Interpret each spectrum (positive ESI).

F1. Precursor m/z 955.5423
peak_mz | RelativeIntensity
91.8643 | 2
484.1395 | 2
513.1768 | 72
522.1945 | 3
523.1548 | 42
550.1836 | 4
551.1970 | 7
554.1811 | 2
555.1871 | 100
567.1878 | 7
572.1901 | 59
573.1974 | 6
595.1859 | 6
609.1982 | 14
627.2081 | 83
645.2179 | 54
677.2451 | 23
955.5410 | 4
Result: No annotation. RT = 564 s

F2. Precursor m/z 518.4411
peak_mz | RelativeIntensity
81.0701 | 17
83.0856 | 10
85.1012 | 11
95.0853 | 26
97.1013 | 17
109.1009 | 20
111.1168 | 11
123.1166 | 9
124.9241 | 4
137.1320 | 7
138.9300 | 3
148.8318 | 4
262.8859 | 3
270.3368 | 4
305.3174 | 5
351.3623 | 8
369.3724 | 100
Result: Likely formula C29H56O6 ([M+NH4]+, ion C29H60NO6+). (p = 0.88). RT = 565 s.
Peak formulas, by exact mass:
  81.0701 C6H9+
  83.0856 C6H11+
  85.1012 C6H13+
  95.0853 C7H11+
  97.1013 C7H13+
  109.1009 C8H13+
  111.1168 C8H15+
  123.1166 C9H15+
  137.1320 C10H17+
  351.3623 C24H47O+
  369.3724 C24H49O2+

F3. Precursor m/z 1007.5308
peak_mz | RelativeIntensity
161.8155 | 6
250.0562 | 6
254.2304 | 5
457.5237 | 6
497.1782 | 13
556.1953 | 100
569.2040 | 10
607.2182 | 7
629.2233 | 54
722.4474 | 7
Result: No annotation. RT = 577 s

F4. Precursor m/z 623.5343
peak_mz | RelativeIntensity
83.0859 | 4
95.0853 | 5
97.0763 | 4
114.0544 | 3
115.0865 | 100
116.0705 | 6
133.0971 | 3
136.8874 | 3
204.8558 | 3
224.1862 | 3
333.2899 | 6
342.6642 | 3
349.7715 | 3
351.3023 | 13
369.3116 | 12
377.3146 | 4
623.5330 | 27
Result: Likely formula C37H70N2O5 ([M+H]+, ion C37H71N2O5+). Likely class: Carboxylic acids and derivatives. (p = 0.97). RT = 578 s.
Ranked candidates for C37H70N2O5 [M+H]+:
  CCCCCCC=CCCCCCCCC(=O)OC(CCCCCCCC)CCCCCCC(=O)NC(CCCN)C(=O)O, p=30%
  CCCCCCC=CCCCCCCCC(=O)OC(CCCCCCC)CCCCCCCC(=O)NC(CCCN)C(=O)O (in silico), p=6%
  CCCCCCC=CCCCCCCCC(=O)OC(CCCCCCCCCCCCC)CC(=O)NC(CCCN)C(=O)O (in silico), p=5%
  not listed, p=59%
Peak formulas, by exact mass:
  95.0853 C7H11+
  115.0865 C5H11N2O+
  116.0705 C5H10NO2+
  333.2899 C21H37N2O+
  351.3023 C21H39N2O2+
  369.3116 C21H41N2O3+
  377.3146 C23H41N2O2+
  623.5330 C37H71N2O5+ precursor

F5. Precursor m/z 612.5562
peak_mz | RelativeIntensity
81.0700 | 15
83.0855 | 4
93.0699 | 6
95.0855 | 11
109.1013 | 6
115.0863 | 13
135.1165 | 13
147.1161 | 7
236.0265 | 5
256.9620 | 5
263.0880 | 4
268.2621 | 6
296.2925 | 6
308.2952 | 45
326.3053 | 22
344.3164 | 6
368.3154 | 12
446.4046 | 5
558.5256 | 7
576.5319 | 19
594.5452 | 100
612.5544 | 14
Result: [M+H]+ of Cer 37:1;O4, C37H73NO5. (p = 0.93). RT = 586 s.
Peak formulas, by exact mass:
  81.0700 C6H9+
  83.0855 C6H11+
  93.0699 C7H9+
  95.0855 C7H11+
  109.1013 C8H13+
  135.1165 C10H15+
  147.1161 C11H15+
  268.2621 C17H34NO+
  308.2952 C20H38NO+
  326.3053 C20H40NO2+
  344.3164 C20H42NO3+
  368.3154 C22H42NO3+
  558.5256 C37H68NO2+
  576.5319 C37H70NO3+
  594.5452 C37H72NO4+
  612.5544 C37H74NO5+ precursor

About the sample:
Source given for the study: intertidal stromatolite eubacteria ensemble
Mass spectrometer: Q Exactive
Preparation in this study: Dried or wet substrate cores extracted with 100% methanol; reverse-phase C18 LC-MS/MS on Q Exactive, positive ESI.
Time: day 2
Method: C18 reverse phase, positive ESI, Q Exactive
Core depth: middle
Setting: Lower of pool
Extract: methanol (100%)
Material: stromatolite substrate core
Study: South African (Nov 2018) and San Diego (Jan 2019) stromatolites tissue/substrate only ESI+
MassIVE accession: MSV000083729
